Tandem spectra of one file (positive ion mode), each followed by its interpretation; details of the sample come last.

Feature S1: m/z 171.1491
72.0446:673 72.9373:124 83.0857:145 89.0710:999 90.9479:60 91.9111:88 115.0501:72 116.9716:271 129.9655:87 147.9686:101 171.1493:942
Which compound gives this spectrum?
Ion C9H19N2O+, likely [M+H]+ of C9H18N2O; structure open. RT 11.7 min.
Fragment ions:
- 72.0446 C3H6NO+ (loss of C6H13N)
- 83.0857 C6H11+ (loss of C3H8N2O)
- 89.0710 C3H9N2O+ (loss of C6H10)
- 171.1493 C9H19N2O+ (precursor)
Structure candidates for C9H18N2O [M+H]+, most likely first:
- 3-Cyclohexyl-1,1-dimethylurea, CN(C)C(=O)NC1CCCCC1, p=0.29
- other, p=0.71

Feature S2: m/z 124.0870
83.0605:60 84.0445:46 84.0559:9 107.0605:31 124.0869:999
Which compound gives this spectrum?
The ion is C6H10N3+. Class: Diazines. RT 9.4 min.
Fragment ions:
- 83.0605 C4H7N2+ (loss of C2H3N)
- 84.0559 C3H6N3+ (loss of C3H4)
- 107.0605 C6H7N2+ (loss of NH3)
- 124.0869 C6H10N3+ (precursor)

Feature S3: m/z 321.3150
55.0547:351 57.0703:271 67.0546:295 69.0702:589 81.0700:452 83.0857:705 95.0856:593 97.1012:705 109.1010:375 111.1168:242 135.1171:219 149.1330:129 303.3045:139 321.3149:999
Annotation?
The ion is C22H41O+. Class: Fatty Acyls. RT 9.0 min.
Fragment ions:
- 55.0547 C4H7+
- 57.0703 C4H9+
- 67.0546 C5H7+
- 69.0702 C5H9+
- 81.0700 C6H9+
- 83.0857 C6H11+
- 95.0856 C7H11+
- 97.1012 C7H13+
- 109.1010 C8H13+
- 111.1168 C8H15+
- 135.1171 C10H15+ (loss of C12H26O)
- 149.1330 C11H17+ (loss of C11H24O)
- 303.3045 C22H39+ (loss of H2O)
- 321.3149 C22H41O+ (precursor)

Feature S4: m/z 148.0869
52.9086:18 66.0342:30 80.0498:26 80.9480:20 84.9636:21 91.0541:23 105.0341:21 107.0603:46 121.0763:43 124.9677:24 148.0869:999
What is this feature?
The ion is C8H10N3+. RT 9.2 min.
Fragment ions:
- 66.0342 C4H4N+ (loss of C4H6N2)
- 80.0498 C5H6N+ (loss of C3H4N2)
- 91.0541 C7H7+ (loss of CH3N3)
- 107.0603 C6H7N2+ (loss of C2H3N)
- 121.0763 C7H9N2+ (loss of HCN)
- 148.0869 C8H10N3+ (precursor)

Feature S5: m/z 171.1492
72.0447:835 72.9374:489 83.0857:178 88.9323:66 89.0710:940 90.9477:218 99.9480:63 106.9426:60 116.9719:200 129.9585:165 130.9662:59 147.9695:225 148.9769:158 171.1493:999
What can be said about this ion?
Ion C9H19N2O+, likely [M+H]+ of C9H18N2O; structure open. RT 9.2 min.
Fragment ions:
- 72.0447 C3H6NO+ (loss of C6H13N)
- 83.0857 C6H11+ (loss of C3H8N2O)
- 89.0710 C3H9N2O+ (loss of C6H10)
- 171.1493 C9H19N2O+ (precursor)
Structure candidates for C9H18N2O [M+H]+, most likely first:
- 3-Cyclohexyl-1,1-dimethylurea, CN(C)C(=O)NC1CCCCC1, p=0.42
- other, p=0.58

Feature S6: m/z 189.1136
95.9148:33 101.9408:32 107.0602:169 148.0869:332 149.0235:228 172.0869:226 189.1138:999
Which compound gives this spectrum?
The ion is C10H13N4+. RT 8.9 min.
Fragment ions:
- 107.0602 C6H7N2+ (loss of C4H6N2)
- 148.0869 C8H10N3+ (loss of C2H3N)
- 172.0869 C10H10N3+ (loss of NH3)
- 189.1138 C10H13N4+ (precursor)

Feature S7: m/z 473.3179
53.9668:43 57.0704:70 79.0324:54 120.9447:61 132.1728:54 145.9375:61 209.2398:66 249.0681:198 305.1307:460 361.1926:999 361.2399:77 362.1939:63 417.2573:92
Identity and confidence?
Ion C29H46O3P+, likely [M+H]+ of C29H45O3P; structure open. Class: Benzene and substituted derivatives. RT 9.1 min.
Fragment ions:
- 57.0704 C4H9+
- 249.0681 C13H14O3P+
- 305.1307 C17H22O3P+ (loss of C12H24)
- 361.1926 C21H30O3P+ (loss of C8H16)
Structure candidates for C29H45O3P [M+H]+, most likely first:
- CC(C)(C)c1ccc(OP(C)(=O)Oc2ccc(C(C)(C)C)cc2C(C)(C)C)c(C(C)(C)C)c1, p=0.25
- bis(2,4-ditert-butylphenyl) methyl phosphite, COP(Oc1ccc(C(C)(C)C)cc1C(C)(C)C)Oc1ccc(C(C)(C)C)cc1C(C)(C)C, p=0.14
- Cc1cc(C(C)(C)C)c(OP(O)Oc2ccc(C(C)(C)C)cc2C(C)(C)C)c(C(C)(C)C)c1, p=0.11
- other, p=0.50

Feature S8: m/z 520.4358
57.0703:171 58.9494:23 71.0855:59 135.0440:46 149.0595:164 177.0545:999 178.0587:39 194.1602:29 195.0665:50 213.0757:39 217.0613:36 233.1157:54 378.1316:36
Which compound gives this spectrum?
Ion C32H58NO4+, likely [M+NH4]+ of C32H54O4; structure open. RT 10.1 min.
Fragment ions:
- 57.0703 C4H9+
- 71.0855 C5H11+
- 135.0440 C8H7O2+
- 149.0595 C9H9O2+
- 177.0545 C10H9O3+

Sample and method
MS platform: Q Exactive
Study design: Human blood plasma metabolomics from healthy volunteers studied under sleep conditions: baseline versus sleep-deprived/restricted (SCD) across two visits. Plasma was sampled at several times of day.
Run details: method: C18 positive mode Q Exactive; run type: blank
Project: ONR Primary - Human-Plasma
Accession: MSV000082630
